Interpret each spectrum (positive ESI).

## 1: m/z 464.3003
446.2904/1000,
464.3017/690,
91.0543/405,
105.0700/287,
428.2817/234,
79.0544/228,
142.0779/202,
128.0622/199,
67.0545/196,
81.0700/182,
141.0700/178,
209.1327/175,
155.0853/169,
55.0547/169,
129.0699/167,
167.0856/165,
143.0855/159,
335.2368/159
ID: The ion is C26H42NO6+. RT 112 s. Collision energy 53.
Peak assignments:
464.3017 = precursor
446.2904 = C26H40NO5+
335.2368 = C24H31O+
209.1327 = C16H17+
167.0856 = C13H11+
155.0853 = C12H11+
143.0855 = C11H11+
142.0779 = C11H10+•
141.0700 = C11H9+
129.0699 = C10H9+
128.0622 = C10H8+•
105.0700 = C8H9+
91.0543 = C7H7+
81.0700 = C6H9+
79.0544 = C6H7+
67.0545 = C5H7+
55.0547 = C4H7+

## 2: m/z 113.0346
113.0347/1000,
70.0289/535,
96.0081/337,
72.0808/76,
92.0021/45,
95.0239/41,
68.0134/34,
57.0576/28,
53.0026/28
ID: The ion is C4H5N2O2+. Class: Diazines. RT 115 s. Collision energy 53.
Peak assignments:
113.0347 = precursor
96.0081 = C4H2NO2+
95.0239 = C4H3N2O+
70.0289 = C3H4NO+
68.0134 = C3H2NO+
53.0026 = C3HO+

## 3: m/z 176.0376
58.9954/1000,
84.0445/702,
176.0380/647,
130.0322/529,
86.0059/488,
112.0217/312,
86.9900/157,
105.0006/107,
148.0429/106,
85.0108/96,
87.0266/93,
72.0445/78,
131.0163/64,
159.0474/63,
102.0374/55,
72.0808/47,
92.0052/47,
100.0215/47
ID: The ion is C6H10NO3S+. Class: Carboxylic acids and derivatives. RT 115 s. Collision energy 53.
Chance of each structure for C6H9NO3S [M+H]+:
27% 2-acetyl-1,3-thiazolidine-4-carboxylic acid, CC(=O)C1NC(C(=O)O)CS1
3% O=CCC1NC(C(=O)O)CS1 (in silico)
70% not listed
Peak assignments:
176.0380 = precursor
148.0429 = C5H10NO2S+
131.0163 = C5H7O2S+
130.0322 = C5H8NOS+
112.0217 = C5H6NS+
105.0006 = C3H5O2S+
102.0374 = C4H8NS+
100.0215 = C4H6NS+
87.0266 = C4H7S+
86.9900 = C3H3OS+
86.0059 = C3H4NS+
85.0108 = C4H5S+
84.0445 = C4H6NO+
72.0808 = C4H10N+
72.0445 = C3H6NO+
58.9954 = C2H3S+

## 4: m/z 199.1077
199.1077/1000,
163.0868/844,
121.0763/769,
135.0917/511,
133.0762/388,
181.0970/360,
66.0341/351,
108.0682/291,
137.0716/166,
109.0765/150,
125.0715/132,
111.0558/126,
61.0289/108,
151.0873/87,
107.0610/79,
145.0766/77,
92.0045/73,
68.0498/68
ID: Likely formula C9H14N2O3 ([M+H]+, ion C9H15N2O3+). Class: Diazines. RT 115 s. Collision energy 53.
Chance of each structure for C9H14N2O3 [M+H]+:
16% 4-(6-methylpyrazin-2-yl)butane-1,2,3-triol, Cc1cncc(CC(O)C(O)CO)n1
13% 2-Methyl-3-(2',3',4'-trihydroxybutyl)pyrazine, Cc1nccnc1CC(O)C(O)CO
71% not listed
Peak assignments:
199.1077 = precursor
181.0970 = C9H13N2O2+
163.0868 = C9H11N2O+
151.0873 = C8H11N2O+
145.0766 = C9H9N2+
137.0716 = C7H9N2O+
135.0917 = C8H11N2+
133.0762 = C8H9N2+
125.0715 = C6H9N2O+
121.0763 = C7H9N2+
111.0558 = C5H7N2O+
109.0765 = C6H9N2+
108.0682 = C6H8N2+•
107.0610 = C6H7N2+
68.0498 = C4H6N+
66.0341 = C4H4N+
61.0289 = C2H5O2+

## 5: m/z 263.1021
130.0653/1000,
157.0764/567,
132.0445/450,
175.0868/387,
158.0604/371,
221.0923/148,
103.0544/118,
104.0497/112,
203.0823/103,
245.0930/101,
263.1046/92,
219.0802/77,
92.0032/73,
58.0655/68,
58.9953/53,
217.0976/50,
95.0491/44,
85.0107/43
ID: Likely formula C13H14N2O4 ([M+H]+, ion C13H15N2O4+). Class: Indoles and derivatives. RT 119 s. Collision energy 53.
Chance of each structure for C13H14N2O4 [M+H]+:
40% CC(=O)N1C(C(=O)O)CC2(O)c3ccccc3NC12
16% 2-acetamido-3-(2-oxo-1,3-dihydroindol-3-yl)propanoic acid, CC(=O)NC(CC1C(=O)Nc2ccccc21)C(=O)O
44% not listed
Peak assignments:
263.1046 = precursor
245.0930 = C13H13N2O3+
221.0923 = C11H13N2O3+
217.0976 = C12H13N2O2+
203.0823 = C11H11N2O2+
175.0868 = C10H11N2O+
158.0604 = C10H8NO+
157.0764 = C10H9N2+
132.0445 = C8H6NO+
130.0653 = C9H8N+
104.0497 = C7H6N+
103.0544 = C8H7+
95.0491 = C6H7O+
58.0655 = C3H8N+

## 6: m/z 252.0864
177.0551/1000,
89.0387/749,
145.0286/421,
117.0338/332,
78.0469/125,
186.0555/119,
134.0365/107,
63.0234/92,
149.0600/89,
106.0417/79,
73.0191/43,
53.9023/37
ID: Likely formula C12H13NO5 ([M+H]+, ion C12H14NO5+). RT 119 s. Collision energy 53.
Chance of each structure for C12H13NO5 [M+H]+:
44% N-feruloylglycine, COc1cc(C=CC(=O)NCC(=O)O)ccc1O
56% not listed
Peak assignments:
186.0555 = C11H8NO2+
177.0551 = C10H9O3+
149.0600 = C9H9O2+
145.0286 = C9H5O2+
134.0365 = C8H6O2+•
117.0338 = C8H5O+
89.0387 = C7H5+
78.0469 = C6H6+•
63.0234 = C5H3+

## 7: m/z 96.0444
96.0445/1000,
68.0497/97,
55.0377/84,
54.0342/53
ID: The ion is C5H6NO+. RT 119 s. Collision energy 53.
Peak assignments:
96.0445 = precursor
68.0497 = C4H6N+
54.0342 = C3H4N+

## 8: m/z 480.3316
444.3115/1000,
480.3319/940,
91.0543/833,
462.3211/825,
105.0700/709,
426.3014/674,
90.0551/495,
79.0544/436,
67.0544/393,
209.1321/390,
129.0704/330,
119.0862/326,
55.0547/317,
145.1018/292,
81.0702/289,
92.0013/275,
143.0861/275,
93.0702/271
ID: The ion is C27H46NO6+. Class: Steroids and steroid derivatives. RT 125 s. Collision energy 53.
Peak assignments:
480.3319 = precursor
462.3211 = C27H44NO5+
444.3115 = C27H42NO4+
426.3014 = C27H40NO3+
209.1321 = C16H17+
145.1018 = C11H13+
143.0861 = C11H11+
129.0704 = C10H9+
119.0862 = C9H11+
105.0700 = C8H9+
93.0702 = C7H9+
91.0543 = C7H7+
90.0551 = C3H8NO2+
81.0702 = C6H9+
79.0544 = C6H7+
67.0544 = C5H7+
55.0547 = C4H7+

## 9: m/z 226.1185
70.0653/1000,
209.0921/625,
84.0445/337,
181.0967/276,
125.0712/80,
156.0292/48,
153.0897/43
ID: Likely formula C10H15N3O3 ([M+H]+, ion C10H16N3O3+). Class: Carboxylic acids and derivatives. RT 138 s. Collision energy 53.
Chance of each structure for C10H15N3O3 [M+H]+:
20% NC(=O)CCC1NC(=O)C2CCCN2C1=O (in silico)
4% NC(=O)C1CCC(=O)N2CCCC2C(=O)N1
3% NC(=O)C1CCCN1C(=O)C1CCC(=O)N1
73% not listed
Peak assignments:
209.0921 = C10H13N2O3+
181.0967 = C9H13N2O2+
125.0712 = C6H9N2O+
84.0445 = C4H6NO+
70.0653 = C4H8N+

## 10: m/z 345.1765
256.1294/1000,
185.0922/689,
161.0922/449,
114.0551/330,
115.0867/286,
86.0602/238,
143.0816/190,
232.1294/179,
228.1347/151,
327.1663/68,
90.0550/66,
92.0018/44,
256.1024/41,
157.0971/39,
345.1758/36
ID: The ion is C14H25N4O6+. Class: Polypeptides. RT 148 s. Collision energy 53.
Peak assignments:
345.1758 = precursor
327.1663 = C14H23N4O5+
256.1294 = C11H18N3O4+
232.1294 = C9H18N3O4+
228.1347 = C10H18N3O3+
185.0922 = C8H13N2O3+
161.0922 = C6H13N2O3+
143.0816 = C6H11N2O2+
115.0867 = C5H11N2O+
114.0551 = C5H8NO2+
90.0550 = C3H8NO2+
86.0602 = C4H8NO+

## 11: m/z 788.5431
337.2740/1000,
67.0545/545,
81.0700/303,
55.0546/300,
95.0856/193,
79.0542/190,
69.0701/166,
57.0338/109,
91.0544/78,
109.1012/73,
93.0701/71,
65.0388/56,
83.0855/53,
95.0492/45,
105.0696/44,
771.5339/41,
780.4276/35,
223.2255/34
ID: The ion is C42H79NO10P+. Class: Glycerophospholipids. RT 155 s. Collision energy 53.
Peak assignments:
337.2740 = C21H37O3+
109.1012 = C8H13+
105.0696 = C8H9+
95.0856 = C7H11+
95.0492 = C6H7O+
93.0701 = C7H9+
91.0544 = C7H7+
83.0855 = C6H11+
81.0700 = C6H9+
79.0542 = C6H7+
69.0701 = C5H9+
67.0545 = C5H7+
65.0388 = C5H5+
57.0338 = C3H5O+
55.0546 = C4H7+

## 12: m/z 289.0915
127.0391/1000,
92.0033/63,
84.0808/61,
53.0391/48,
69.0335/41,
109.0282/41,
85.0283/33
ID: The ion is C12H17O8+. RT 158 s. Collision energy 53.
Peak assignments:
127.0391 = C6H7O3+
109.0282 = C6H5O2+
69.0335 = C4H5O+
53.0391 = C4H5+

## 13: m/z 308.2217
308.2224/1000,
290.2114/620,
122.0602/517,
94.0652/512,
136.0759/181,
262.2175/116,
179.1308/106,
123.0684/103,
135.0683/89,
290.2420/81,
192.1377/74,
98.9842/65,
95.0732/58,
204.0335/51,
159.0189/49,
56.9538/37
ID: Likely formula C18H29NO3 ([M+H]+, ion C18H30NO3+). Class: Pyridines and derivatives. RT 174 s. Collision energy 53.
Chance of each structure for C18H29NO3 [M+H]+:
25% 1-hydroxy-12-(5-hydroxy-6-methylpyridin-2-yl)dodecan-6-one, Cc1nc(CCCCCCC(=O)CCCCCO)ccc1O
5% Cc1ccc(O)c(CCCCCCCCCCCC(=O)O)n1 (in silico)
70% not listed
Peak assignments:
308.2224 = precursor
290.2114 = C18H28NO2+
262.2175 = C17H28NO+
192.1377 = C12H18NO+
179.1308 = C11H17NO+•
136.0759 = C8H10NO+
135.0683 = C8H9NO+•
123.0684 = C7H9NO+•
122.0602 = C7H8NO+
94.0652 = C6H8N+

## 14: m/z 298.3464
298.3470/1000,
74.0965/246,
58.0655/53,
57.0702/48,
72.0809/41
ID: The ion is C20H44N+. Class: Organonitrogen compounds. RT 203 s. Collision energy 53.
Peak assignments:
298.3470 = precursor
74.0965 = C4H12N+
72.0809 = C4H10N+
58.0655 = C3H8N+
57.0702 = C4H9+

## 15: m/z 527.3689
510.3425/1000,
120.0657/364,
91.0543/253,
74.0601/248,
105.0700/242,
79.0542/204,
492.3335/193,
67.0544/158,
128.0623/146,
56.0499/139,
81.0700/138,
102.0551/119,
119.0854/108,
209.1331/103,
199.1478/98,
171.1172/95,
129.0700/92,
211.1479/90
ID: Ion formula probably C28H51N2O7+. RT 203 s. Collision energy 53.
Peak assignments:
510.3425 = C28H48NO7+
492.3335 = C28H46NO6+
211.1479 = C16H19+
209.1331 = C16H17+
199.1478 = C15H19+
171.1172 = C13H15+
129.0700 = C10H9+
128.0623 = C10H8+•
120.0657 = C4H10NO3+
119.0854 = C9H11+
105.0700 = C8H9+
102.0551 = C4H8NO2+
91.0543 = C7H7+
81.0700 = C6H9+
79.0542 = C6H7+
74.0601 = C3H8NO+
67.0544 = C5H7+
56.0499 = C3H6N+

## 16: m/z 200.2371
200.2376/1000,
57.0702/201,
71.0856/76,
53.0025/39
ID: The ion is C13H30N+. Class: Organonitrogen compounds. RT 229 s. Collision energy 53.
Peak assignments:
200.2376 = precursor
71.0856 = C5H11+
57.0702 = C4H9+

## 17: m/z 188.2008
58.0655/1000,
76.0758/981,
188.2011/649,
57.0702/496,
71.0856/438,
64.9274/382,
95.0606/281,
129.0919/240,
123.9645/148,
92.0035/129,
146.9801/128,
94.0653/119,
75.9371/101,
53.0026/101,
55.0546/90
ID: Likely formula C11H25NO ([M+H]+, ion C11H26NO+). Class: Organonitrogen compounds. RT 252 s. Collision energy 53.
Peak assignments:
188.2011 = precursor
76.0758 = C3H10NO+
71.0856 = C5H11+
58.0655 = C3H8N+
57.0702 = C4H9+
55.0546 = C4H7+

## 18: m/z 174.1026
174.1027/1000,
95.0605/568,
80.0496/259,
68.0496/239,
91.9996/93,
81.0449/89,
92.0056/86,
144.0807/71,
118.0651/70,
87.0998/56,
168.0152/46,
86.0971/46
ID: The ion is C10H12N3+. RT 252 s. Collision energy 53.
Peak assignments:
174.1027 = precursor
118.0651 = C8H8N+
95.0605 = C5H7N2+
81.0449 = C4H5N2+
80.0496 = C5H6N+
68.0496 = C4H6N+

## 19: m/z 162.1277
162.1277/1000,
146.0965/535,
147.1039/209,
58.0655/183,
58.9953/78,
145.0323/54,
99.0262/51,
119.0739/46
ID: The ion is C11H16N+. RT 253 s. Collision energy 53.
Peak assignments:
162.1277 = precursor
147.1039 = C10H13N+•
146.0965 = C10H12N+
58.0655 = C3H8N+

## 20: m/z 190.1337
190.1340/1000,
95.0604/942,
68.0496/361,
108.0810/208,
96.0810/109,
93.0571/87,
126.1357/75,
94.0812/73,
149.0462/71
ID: Likely formula C11H15N3 ([M+H]+, ion C11H16N3+). RT 266 s. Collision energy 53.
Chance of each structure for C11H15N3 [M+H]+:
46% 5-[2-(2,5-dimethylpyrrol-1-yl)ethyl]-1H-imidazole, Cc1ccc(C)n1CCc1cnc[nH]1
54% not listed
Peak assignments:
190.1340 = precursor
108.0810 = C7H10N+
96.0810 = C6H10N+
95.0604 = C5H7N2+
68.0496 = C4H6N+

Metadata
Sample origin: Mus musculus
Acquired on: Thermo Q Exactive Orbitrap
Treatment: vehicle (saline)
Material: duodenum intestinal content
Time: 4 h after injection
Sample: treatment group: Vehicle; sample source: Intestinal content; chromatography: HILIC; Merck SeQuant ZIC-HILIC (150 x 2.1 mm, 5 µm)
Project: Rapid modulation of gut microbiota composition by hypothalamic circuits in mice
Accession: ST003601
